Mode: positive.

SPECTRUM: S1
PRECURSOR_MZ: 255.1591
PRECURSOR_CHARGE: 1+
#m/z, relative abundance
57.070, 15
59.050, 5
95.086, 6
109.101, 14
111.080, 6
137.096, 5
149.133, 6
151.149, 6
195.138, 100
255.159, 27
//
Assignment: C14H23O4+; most likely C14H22O4 as [M+H]+. No structure assigned. Elutes at 17.0 min.
Fragment ions: 57.070 C4H9+; 59.050 C3H7O+; 95.086 C7H11+; 109.101 C8H13+; 111.080 C7H11O+; 137.096 C9H13O+; 149.133 C11H17+; 151.149 C11H19+; 195.138 C12H19O2+; 255.159 C14H23O4+ (precursor)

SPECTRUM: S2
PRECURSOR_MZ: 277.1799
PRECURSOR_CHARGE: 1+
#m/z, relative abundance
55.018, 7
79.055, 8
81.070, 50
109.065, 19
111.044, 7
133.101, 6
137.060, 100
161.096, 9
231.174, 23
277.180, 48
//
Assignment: The ion is C17H25O3+. Elutes at 16.9 min.
Fragment ions: 55.018 C3H3O+; 79.055 C6H7+; 81.070 C6H9+; 109.065 C7H9O+; 111.044 C6H7O2+; 133.101 C10H13+; 137.060 C8H9O2+; 161.096 C11H13O+; 231.174 C16H23O+; 277.180 C17H25O3+ (precursor)

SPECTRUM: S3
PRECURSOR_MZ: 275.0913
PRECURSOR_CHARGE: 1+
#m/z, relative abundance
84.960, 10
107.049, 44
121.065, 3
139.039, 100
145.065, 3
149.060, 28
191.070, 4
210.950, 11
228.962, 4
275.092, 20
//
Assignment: Tentative: Afzelechin (C15H14O5, [M+H]+), Oc1ccc(C2Oc3cc(O)cc(O)c3CC2O)cc1, or a close isomer. Elutes at 10.3 min.
Fragment ions: 107.049 C7H7O+; 121.065 C8H9O+; 139.039 C7H7O3+; 145.065 C10H9O+; 149.060 C9H9O2+; 191.070 C11H11O3+; 275.092 C15H15O5+ (precursor)

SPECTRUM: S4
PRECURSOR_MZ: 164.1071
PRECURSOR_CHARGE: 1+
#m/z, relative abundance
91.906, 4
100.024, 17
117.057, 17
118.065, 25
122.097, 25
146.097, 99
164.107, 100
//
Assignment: C10H14NO+; most likely C10H13NO as [M+H]+. No structure assigned. Elutes at 17.0 min.
Fragment ions: 117.057 C8H7N+•; 118.065 C8H8N+; 122.097 C8H12N+; 146.097 C10H12N+; 164.107 C10H14NO+ (precursor)

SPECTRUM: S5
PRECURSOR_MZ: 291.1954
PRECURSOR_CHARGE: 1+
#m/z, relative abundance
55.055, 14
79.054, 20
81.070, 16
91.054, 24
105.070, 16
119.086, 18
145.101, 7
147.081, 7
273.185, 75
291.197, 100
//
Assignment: Level 3: related to the [M+H-H2O]+ ion of Prostaglandin A1, CCCCCC(O)C=CC1C=CC(=O)C1CCCCCCC(=O)O, with -C2H4 (-28.0313 Da). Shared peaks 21, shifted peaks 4. Ion formula C18H27O3+. The formula is firmer than the structure. Elutes at 16.9 min.
Fragment ions: 55.055 C4H7+; 79.054 C6H7+; 81.070 C6H9+; 91.054 C7H7+; 105.070 C8H9+; 119.086 C9H11+; 145.101 C11H13+; 147.081 C10H11O+; 273.185 C18H25O2+; 291.197 C18H27O3+ (precursor)

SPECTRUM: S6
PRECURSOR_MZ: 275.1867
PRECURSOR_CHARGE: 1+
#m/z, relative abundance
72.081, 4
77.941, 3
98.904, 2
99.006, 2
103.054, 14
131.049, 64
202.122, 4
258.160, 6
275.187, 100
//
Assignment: C15H23N4O+; most likely C15H22N4O as [M+H]+. No structure assigned. Class: Cinnamic acids and derivatives. Elutes at 12.7 min.
Fragment ions: 72.081 C4H10N+; 103.054 C8H7+; 131.049 C9H7O+; 202.122 C13H16NO+; 258.160 C15H20N3O+; 275.187 C15H23N4O+ (precursor)
Ranked candidates for C15H22N4O [M+H]+: CNC(=N)NCCCCNC(=O)C=Cc1ccccc1 (in silico), p=0.18; other, p=0.82

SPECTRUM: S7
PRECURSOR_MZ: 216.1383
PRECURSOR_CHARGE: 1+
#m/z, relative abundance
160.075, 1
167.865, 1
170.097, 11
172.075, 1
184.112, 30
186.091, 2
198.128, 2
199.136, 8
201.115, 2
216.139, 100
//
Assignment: C14H18NO+; most likely C14H17NO as [M+H]+. No structure assigned. Class: Quinolines and derivatives. Elutes at 16.7 min.
Fragment ions: 170.097 C12H12N+; 184.112 C13H14N+; 186.091 C12H12NO+; 198.128 C14H16N+; 199.136 C14H17N+•; 216.139 C14H18NO+ (precursor)

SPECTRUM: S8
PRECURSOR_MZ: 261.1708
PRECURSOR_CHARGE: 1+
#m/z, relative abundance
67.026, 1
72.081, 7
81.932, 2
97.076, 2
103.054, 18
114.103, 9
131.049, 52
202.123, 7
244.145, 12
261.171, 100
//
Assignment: C14H21N4O+; most likely C14H20N4O as [M+H]+. No structure assigned. Class: Cinnamic acids and derivatives. Elutes at 7.9 min.
Fragment ions: 72.081 C4H10N+; 97.076 C5H9N2+; 103.054 C8H7+; 114.103 C5H12N3+; 131.049 C9H7O+; 202.123 C13H16NO+; 244.145 C14H18N3O+; 261.171 C14H21N4O+ (precursor)
Ranked candidates for C14H20N4O [M+H]+: N-[4-(diaminomethylideneamino)butyl]-3-phenylprop-2-enamide, N=C(N)NCCCCNC(=O)C=Cc1ccccc1 (in silico), p=0.23; other, p=0.77

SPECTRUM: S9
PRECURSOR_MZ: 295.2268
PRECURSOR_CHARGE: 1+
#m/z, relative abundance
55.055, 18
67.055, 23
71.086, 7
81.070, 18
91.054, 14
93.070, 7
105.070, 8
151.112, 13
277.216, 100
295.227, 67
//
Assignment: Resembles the [M+H-2H2O]+ spectrum of FA 18:2;O3 (m/z 293.2111); the precursor differs by +H2. (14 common, 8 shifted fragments) That gives C18H31O3+. The formula is firmer than the structure. Elutes at 16.3 min.
Fragment ions: 55.055 C4H7+; 67.055 C5H7+; 71.086 C5H11+; 81.070 C6H9+; 91.054 C7H7+; 93.070 C7H9+; 105.070 C8H9+; 151.112 C10H15O+; 277.216 C18H29O2+; 295.227 C18H31O3+ (precursor)

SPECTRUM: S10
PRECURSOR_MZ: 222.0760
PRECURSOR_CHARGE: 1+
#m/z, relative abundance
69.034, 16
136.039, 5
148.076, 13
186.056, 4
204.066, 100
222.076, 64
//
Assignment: C11H12NO4+; most likely C11H11NO4 as [M+H]+. No structure assigned. Elutes at 8.2 min.
Fragment ions: 69.034 C4H5O+; 136.039 C7H6NO2+; 148.076 C9H10NO+; 186.056 C11H8NO2+; 204.066 C11H10NO3+; 222.076 C11H12NO4+ (precursor)
Ranked candidates for C11H11NO4 [M+H]+: 2-hydroxy-5-(2-methylprop-2-enoylamino)benzoic acid, C=C(C)C(=O)Nc1ccc(O)c(C(=O)O)c1, p=0.16; O=C1CCCNc2cc(C(=O)O)ccc2O1, p=0.05; 5-[[(E)-but-2-enoyl]amino]-2-hydroxybenzoic acid, CC=CC(=O)Nc1ccc(O)c(C(=O)O)c1, p=0.04; other, p=0.75

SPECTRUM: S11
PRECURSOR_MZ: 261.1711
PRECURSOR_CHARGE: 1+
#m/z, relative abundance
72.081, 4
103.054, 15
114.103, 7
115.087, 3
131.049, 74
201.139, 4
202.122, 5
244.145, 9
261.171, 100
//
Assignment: C14H21N4O+; most likely C14H20N4O as [M+H]+. No structure assigned. Elutes at 11.8 min.
Fragment ions: 72.081 C4H10N+; 103.054 C8H7+; 114.103 C5H12N3+; 131.049 C9H7O+; 201.139 C13H17N2+; 244.145 C14H18N3O+; 261.171 C14H21N4O+ (precursor)
Ranked candidates for C14H20N4O [M+H]+: N-[4-(diaminomethylideneamino)butyl]-3-phenylprop-2-enamide, N=C(N)NCCCCNC(=O)C=Cc1ccccc1 (in silico), p=0.23; other, p=0.77

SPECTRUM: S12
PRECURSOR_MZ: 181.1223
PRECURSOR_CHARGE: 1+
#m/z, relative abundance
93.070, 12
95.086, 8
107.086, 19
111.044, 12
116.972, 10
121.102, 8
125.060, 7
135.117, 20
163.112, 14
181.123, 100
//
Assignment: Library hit: Dihydroactinidiolide; C11H16O2; [M+H]+; CC1(C)CCCC2(C)OC(=O)C=C12. Elutes at 16.9 min.
Fragment ions: 93.070 C7H9+; 95.086 C7H11+; 107.086 C8H11+; 111.044 C6H7O2+; 121.102 C9H13+; 125.060 C7H9O2+; 135.117 C10H15+; 163.112 C11H15O+; 181.123 C11H17O2+ (precursor)

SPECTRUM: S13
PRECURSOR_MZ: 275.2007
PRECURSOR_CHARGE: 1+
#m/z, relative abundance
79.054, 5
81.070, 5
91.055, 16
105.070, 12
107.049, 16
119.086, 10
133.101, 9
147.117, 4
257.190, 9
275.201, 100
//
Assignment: The ion is C18H27O2+. Class: Fatty Acyls. Elutes at 16.2 min.
Fragment ions: 79.054 C6H7+; 81.070 C6H9+; 91.055 C7H7+; 105.070 C8H9+; 107.049 C7H7O+; 119.086 C9H11+; 133.101 C10H13+; 147.117 C11H15+; 257.190 C18H25O+; 275.201 C18H27O2+ (precursor)

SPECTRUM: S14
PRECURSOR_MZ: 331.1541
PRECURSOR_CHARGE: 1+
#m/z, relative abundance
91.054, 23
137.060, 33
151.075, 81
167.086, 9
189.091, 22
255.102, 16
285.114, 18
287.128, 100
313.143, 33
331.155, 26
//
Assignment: The ion is C19H23O5+. Elutes at 13.0 min.
Fragment ions: 91.054 C7H7+; 137.060 C8H9O2+; 151.075 C9H11O2+; 167.086 C13H11+; 189.091 C12H13O2+; 255.102 C16H15O3+; 287.128 C17H19O4+; 313.143 C19H21O4+; 331.155 C19H23O5+ (precursor)
Ranked candidates for C19H22O5 [M+H]+: Tetrahydrosappanone A Trimethyl Ether, COc1ccc2c(c1)OCC(Cc1ccc(OC)c(OC)c1)C2O, p=0.08; COc1cc(C2Cc3cc(CCCO)cc(OC)c3O2)ccc1O (in silico), p=0.07; Fragransol B, COc1cc(C2Oc3c(OC)cc(CCO)cc3C2C)ccc1O, p=0.04; other, p=0.81

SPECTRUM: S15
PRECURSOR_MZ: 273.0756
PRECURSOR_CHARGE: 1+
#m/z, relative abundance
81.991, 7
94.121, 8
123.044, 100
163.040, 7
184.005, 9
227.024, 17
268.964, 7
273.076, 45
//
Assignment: The ion is C15H13O5+. Elutes at 7.9 min.
Fragment ions: 123.044 C7H7O2+; 163.040 C9H7O3+; 273.076 C15H13O5+ (precursor)

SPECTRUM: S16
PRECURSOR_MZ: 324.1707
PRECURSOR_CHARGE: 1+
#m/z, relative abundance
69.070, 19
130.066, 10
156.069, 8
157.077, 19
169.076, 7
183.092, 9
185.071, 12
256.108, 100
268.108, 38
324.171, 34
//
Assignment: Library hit: neoechinulin A; C19H21N3O2; [M+H]+; C=CC(C)(C)c1[nH]c2ccccc2c1C=C1NC(=O)C(C)NC1=O. The spectrum does not separate it from C=CC(C)(C)c1[nH]c2ccccc2c1Cc1[nH]c(=O)c(C)nc1O. Elutes at 16.3 min.
Fragment ions: 69.070 C5H9+; 130.066 C9H8N+; 157.077 C10H9N2+; 169.076 C11H9N2+; 183.092 C12H11N2+; 185.071 C11H9N2O+; 256.108 C14H14N3O2+; 268.108 C15H14N3O2+; 324.171 C19H22N3O2+ (precursor)

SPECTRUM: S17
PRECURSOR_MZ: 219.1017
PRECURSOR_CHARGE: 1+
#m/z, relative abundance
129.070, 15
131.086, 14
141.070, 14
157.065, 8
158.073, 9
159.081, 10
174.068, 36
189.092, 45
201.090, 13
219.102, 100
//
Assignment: The ion is C13H15O3+. Elutes at 15.3 min.
Fragment ions: 129.070 C10H9+; 131.086 C10H11+; 141.070 C11H9+; 157.065 C11H9O+; 158.073 C11H10O+•; 159.081 C11H11O+; 174.068 C11H10O2+•; 189.092 C12H13O2+; 201.090 C13H13O2+; 219.102 C13H15O3+ (precursor)

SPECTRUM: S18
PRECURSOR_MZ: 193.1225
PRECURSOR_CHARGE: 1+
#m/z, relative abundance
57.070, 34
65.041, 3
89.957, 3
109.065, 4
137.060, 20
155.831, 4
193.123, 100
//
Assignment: C12H17O2+; most likely C12H16O2 as [M+H]+. No structure assigned. Elutes at 17.3 min.
Fragment ions: 57.070 C4H9+; 109.065 C7H9O+; 137.060 C8H9O2+; 193.123 C12H17O2+ (precursor)
Ranked candidates for C12H16O2 [M+H]+: 3-tert-butyl-4-methoxybenzaldehyde, COc1ccc(C=O)cc1C(C)(C)C, p=0.10; 5-tert-butyl-2-methoxybenzaldehyde, COc1ccc(C(C)(C)C)cc1C=O, p=0.05; other, p=0.85

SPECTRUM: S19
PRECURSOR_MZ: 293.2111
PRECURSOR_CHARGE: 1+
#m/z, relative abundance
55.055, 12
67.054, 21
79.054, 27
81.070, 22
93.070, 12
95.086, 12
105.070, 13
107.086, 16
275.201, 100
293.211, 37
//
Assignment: The ion is C18H29O3+. Elutes at 16.1 min.
Fragment ions: 55.055 C4H7+; 67.054 C5H7+; 79.054 C6H7+; 81.070 C6H9+; 93.070 C7H9+; 95.086 C7H11+; 105.070 C8H9+; 107.086 C8H11+; 275.201 C18H27O2+; 293.211 C18H29O3+ (precursor)

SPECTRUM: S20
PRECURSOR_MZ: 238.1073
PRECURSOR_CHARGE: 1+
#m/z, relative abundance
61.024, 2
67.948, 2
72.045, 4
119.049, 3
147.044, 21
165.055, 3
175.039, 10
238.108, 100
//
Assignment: The ion is C12H16NO4+. Elutes at 7.8 min.
Fragment ions: 72.045 C3H6NO+; 119.049 C8H7O+; 147.044 C9H7O2+; 165.055 C9H9O3+; 175.039 C10H7O3+; 238.108 C12H16NO4+ (precursor)

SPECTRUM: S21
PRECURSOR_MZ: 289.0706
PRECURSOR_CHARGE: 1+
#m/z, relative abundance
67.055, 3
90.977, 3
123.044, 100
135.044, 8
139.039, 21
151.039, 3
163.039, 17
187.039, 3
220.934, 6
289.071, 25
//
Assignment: C15H13O6+; most likely C15H12O6 as [M+H]+. No structure assigned. Elutes at 7.9 min.
Fragment ions: 123.044 C7H7O2+; 135.044 C8H7O2+; 139.039 C7H7O3+; 163.039 C9H7O3+; 289.071 C15H13O6+ (precursor)
Ranked candidates: O=C1Cc2c(O)cc(O)cc2OC1c1ccc(O)c(O)c1 as [M+H]+, p=0.11; Leucocyanidin, Oc1cc(O)c2c(c1)OC(c1ccc(O)c(O)c1)C(O)C2O as [M+H-H2O]+, p=0.06; other, p=0.83

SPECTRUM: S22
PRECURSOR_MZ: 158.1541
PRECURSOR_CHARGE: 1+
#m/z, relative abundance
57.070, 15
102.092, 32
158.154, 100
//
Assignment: C9H20NO+; most likely C9H19NO as [M+H]+. No structure assigned. Elutes at 17.1 min.
Fragment ions: 57.070 C4H9+; 102.092 C5H12NO+; 158.154 C9H20NO+ (precursor)

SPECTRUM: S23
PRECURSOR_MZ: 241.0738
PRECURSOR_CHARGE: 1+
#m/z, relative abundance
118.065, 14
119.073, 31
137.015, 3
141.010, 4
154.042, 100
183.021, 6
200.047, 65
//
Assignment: The ion is C11H14ClN2O2+. Elutes at 6.7 min.
Fragment ions: 118.065 C8H8N+; 119.073 C8H9N+•; 154.042 C8H9ClN+; 183.021 C9H8ClO2+; 200.047 C9H11ClNO2+

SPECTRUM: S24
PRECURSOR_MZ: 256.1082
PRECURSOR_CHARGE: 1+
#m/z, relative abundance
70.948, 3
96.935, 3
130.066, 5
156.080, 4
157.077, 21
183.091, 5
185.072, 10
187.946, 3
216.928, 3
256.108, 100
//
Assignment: C14H14N3O2+; most likely C14H13N3O2 as [M+H]+. No structure assigned. Elutes at 16.3 min.
Fragment ions: 130.066 C9H8N+; 156.080 C11H10N+; 157.077 C10H9N2+; 183.091 C12H11N2+; 185.072 C11H9N2O+; 256.108 C14H14N3O2+ (precursor)
Ranked candidates for C14H13N3O2 [M+H]+: 3-(1H-indol-3-ylmethylidene)-6-methylpiperazine-2,5-dione, CC1NC(=O)C(=Cc2c[nH]c3ccccc23)NC1=O, p=0.17; other, p=0.83

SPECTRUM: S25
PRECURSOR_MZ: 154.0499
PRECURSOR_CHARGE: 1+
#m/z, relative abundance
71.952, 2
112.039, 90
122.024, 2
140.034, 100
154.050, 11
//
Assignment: The ion is C7H8NO3+. Elutes at 7.1 min.
Fragment ions: 112.039 C5H6NO2+; 140.034 C6H6NO3+; 154.050 C7H8NO3+ (precursor)

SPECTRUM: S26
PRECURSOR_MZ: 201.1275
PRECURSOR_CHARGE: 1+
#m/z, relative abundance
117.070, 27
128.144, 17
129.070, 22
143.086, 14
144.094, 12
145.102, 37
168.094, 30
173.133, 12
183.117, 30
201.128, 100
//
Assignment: The ion is C14H17O+. Elutes at 16.9 min.
Fragment ions: 117.070 C9H9+; 129.070 C10H9+; 143.086 C11H11+; 144.094 C11H12+•; 145.102 C11H13+; 168.094 C13H12+•; 173.133 C13H17+; 183.117 C14H15+; 201.128 C14H17O+ (precursor)

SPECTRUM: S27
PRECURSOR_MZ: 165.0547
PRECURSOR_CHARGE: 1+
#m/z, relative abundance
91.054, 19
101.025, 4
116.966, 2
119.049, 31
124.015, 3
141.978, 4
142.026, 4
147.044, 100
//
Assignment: The ion is C9H9O3+. Elutes at 8.3 min.
Fragment ions: 91.054 C7H7+; 119.049 C8H7O+; 147.044 C9H7O2+

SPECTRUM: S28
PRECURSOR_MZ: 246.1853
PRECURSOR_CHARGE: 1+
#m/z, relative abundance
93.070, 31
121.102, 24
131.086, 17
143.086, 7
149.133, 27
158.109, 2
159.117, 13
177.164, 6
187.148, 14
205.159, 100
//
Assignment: The ion is C16H24NO+. Elutes at 17.2 min.
Fragment ions: 93.070 C7H9+; 121.102 C9H13+; 131.086 C10H11+; 143.086 C11H11+; 149.133 C11H17+; 159.117 C12H15+; 177.164 C13H21+; 187.148 C14H19+; 205.159 C14H21O+

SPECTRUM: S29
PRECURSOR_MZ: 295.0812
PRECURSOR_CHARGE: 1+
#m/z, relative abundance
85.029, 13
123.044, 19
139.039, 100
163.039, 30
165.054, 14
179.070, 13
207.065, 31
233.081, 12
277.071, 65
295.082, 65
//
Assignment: C14H15O7+; most likely C14H14O7 as [M+H]+. No structure assigned. Elutes at 6.8 min.
Fragment ions: 85.029 C4H5O2+; 123.044 C7H7O2+; 139.039 C7H7O3+; 163.039 C9H7O3+; 165.054 C9H9O3+; 179.070 C10H11O3+; 207.065 C11H11O4+; 233.081 C13H13O4+; 277.071 C14H13O6+; 295.082 C14H15O7+ (precursor)

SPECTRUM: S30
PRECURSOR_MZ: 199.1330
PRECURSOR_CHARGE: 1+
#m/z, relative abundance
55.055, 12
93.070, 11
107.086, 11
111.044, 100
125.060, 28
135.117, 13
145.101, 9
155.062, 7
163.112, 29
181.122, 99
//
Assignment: The ion is C11H19O3+. Elutes at 16.9 min.
Fragment ions: 55.055 C4H7+; 93.070 C7H9+; 107.086 C8H11+; 111.044 C6H7O2+; 125.060 C7H9O2+; 135.117 C10H15+; 145.101 C11H13+; 163.112 C11H15O+; 181.122 C11H17O2+

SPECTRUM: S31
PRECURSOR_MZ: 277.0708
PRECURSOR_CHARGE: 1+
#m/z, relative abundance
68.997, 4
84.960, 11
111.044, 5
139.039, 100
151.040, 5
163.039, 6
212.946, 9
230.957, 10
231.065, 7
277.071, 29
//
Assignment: Putatively teadenol A (C14H12O6, [M+H]+): OC(=O)C1=CC(=C)C2Oc3cc(O)cc(O)c3CC2O1. Elutes at 13.1 min.
Fragment ions: 68.997 C3HO2+; 111.044 C6H7O2+; 139.039 C7H7O3+; 151.040 C8H7O3+; 163.039 C9H7O3+; 231.065 C13H11O4+; 277.071 C14H13O6+ (precursor)

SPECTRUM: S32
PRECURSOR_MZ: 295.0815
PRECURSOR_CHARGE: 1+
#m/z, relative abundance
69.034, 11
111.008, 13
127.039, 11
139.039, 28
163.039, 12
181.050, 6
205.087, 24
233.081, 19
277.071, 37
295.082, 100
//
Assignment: C14H15O7+; most likely C14H14O7 as [M+H]+. No structure assigned. Elutes at 12.4 min.
Fragment ions: 69.034 C4H5O+; 111.008 C5H3O3+; 127.039 C6H7O3+; 139.039 C7H7O3+; 163.039 C9H7O3+; 181.050 C9H9O4+; 205.087 C12H13O3+; 233.081 C13H13O4+; 277.071 C14H13O6+; 295.082 C14H15O7+ (precursor)

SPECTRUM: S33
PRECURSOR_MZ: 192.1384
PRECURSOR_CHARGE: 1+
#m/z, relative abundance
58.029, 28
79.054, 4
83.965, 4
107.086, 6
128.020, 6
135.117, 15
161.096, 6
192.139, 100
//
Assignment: C12H18NO+; most likely C12H17NO as [M+H]+. No structure assigned. Elutes at 17.0 min.
Fragment ions: 58.029 C2H4NO+; 79.054 C6H7+; 107.086 C8H11+; 135.117 C10H15+; 161.096 C11H13O+; 192.139 C12H18NO+ (precursor)
Ranked candidates for C12H17NO [M+H]+: 3,4-diethyl-N-methylbenzamide, CCc1ccc(C(=O)NC)cc1CC, p=0.08; 3,5-diethyl-N-methylbenzamide, CCc1cc(CC)cc(C(=O)NC)c1, p=0.06; other, p=0.86

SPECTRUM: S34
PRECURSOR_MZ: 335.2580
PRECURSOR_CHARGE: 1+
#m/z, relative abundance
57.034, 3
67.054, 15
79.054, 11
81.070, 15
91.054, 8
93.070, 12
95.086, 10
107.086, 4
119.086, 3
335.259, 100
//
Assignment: The ion is C21H35O3+. Elutes at 17.2 min.
Fragment ions: 57.034 C3H5O+; 67.054 C5H7+; 79.054 C6H7+; 81.070 C6H9+; 91.054 C7H7+; 93.070 C7H9+; 95.086 C7H11+; 107.086 C8H11+; 119.086 C9H11+; 335.259 C21H35O3+ (precursor)

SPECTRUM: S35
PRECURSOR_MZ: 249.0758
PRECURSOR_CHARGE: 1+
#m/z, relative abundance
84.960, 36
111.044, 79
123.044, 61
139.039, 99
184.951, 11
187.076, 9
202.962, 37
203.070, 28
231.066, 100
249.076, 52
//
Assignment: C13H13O5+; most likely C13H12O5 as [M+H]+. No structure assigned. Elutes at 11.1 min.
Fragment ions: 111.044 C6H7O2+; 123.044 C7H7O2+; 139.039 C7H7O3+; 187.076 C12H11O2+; 203.070 C12H11O3+; 231.066 C13H11O4+; 249.076 C13H13O5+ (precursor)
Ranked candidates for C13H12O5 [M+H]+: xanthocerin, CC1=CC(=O)OC2Cc3c(O)cc(O)cc3OC12, p=0.35; other, p=0.65

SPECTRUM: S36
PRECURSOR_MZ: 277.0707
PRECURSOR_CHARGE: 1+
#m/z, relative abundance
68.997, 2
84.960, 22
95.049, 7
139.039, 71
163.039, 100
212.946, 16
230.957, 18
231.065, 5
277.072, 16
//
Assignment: The ion is C14H13O6+. Elutes at 8.4 min.
Fragment ions: 95.049 C6H7O+; 139.039 C7H7O3+; 163.039 C9H7O3+; 231.065 C13H11O4+; 277.072 C14H13O6+ (precursor)

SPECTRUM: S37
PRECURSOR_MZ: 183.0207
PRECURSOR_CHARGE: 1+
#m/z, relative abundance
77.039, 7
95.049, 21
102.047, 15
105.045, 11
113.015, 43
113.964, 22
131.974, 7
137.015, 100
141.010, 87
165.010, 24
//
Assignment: The ion is C9H8ClO2+. Elutes at 6.7 min.
Fragment ions: 77.039 C6H5+; 95.049 C6H7O+; 102.047 C8H6+•; 113.015 C6H6Cl+; 137.015 C8H6Cl+; 141.010 C7H6ClO+; 165.010 C9H6ClO+

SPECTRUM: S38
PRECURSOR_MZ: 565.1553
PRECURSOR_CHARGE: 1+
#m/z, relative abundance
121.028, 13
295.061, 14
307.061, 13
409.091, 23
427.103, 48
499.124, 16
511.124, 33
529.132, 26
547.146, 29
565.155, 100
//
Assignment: [M+H]+ of C26H28O14: Isoschaftoside, O=c1cc(-c2ccc(O)cc2)oc2c(C3OC(CO)C(O)C(O)C3O)c(O)c(C3OCC(O)C(O)C3O)c(O)c12, or an isomer much like it. Elutes at 9.6 min.
Fragment ions: 121.028 C7H5O2+; 295.061 C17H11O5+; 307.061 C18H11O5+; 427.103 C22H19O9+; 499.124 C25H23O11+; 511.124 C26H23O11+; 547.146 C26H27O13+; 565.155 C26H29O14+ (precursor)
Ranked candidates for C26H28O14 [M+H]+: Schaftoside, O=c1cc(-c2ccc(O)cc2)oc2c(C3OCC(O)C(O)C3O)c(O)c(C3OC(CO)C(O)C(O)C3O)c(O)c12, p=0.30; Isoschaftoside, O=c1cc(-c2ccc(O)cc2)oc2c(C3OC(CO)C(O)C(O)C3O)c(O)c(C3OCC(O)C(O)C3O)c(O)c12, p=0.30; O=c1cc(-c2ccc(O)cc2)oc2c(C3OC(CO)C(O)C(O)C3O)c(O)c(C3OC(CO)C(O)C3O)c(O)c12, p=0.04; Apigenin 6-C-glucoside 8-C-arabinoside, O=c1cc(-c2ccc(O)cc2)oc2c(C3OC(CO)C(O)C3O)c(O)c(C3OC(CO)C(O)C(O)C3O)c(O)c12, p=0.03; other, p=0.33

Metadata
Species: Camellia sinensis
MS platform: Thermo Q-Exactive Focus
Preparation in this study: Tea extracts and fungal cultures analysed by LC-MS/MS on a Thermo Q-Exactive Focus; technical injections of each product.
Sample: treatment: Fuzhuan brick tea; material: dark tea leaves; factory: Shaanxi Jingyang Bai Fu Brick Tea Co. Ltd; time: 3 years storage
Title: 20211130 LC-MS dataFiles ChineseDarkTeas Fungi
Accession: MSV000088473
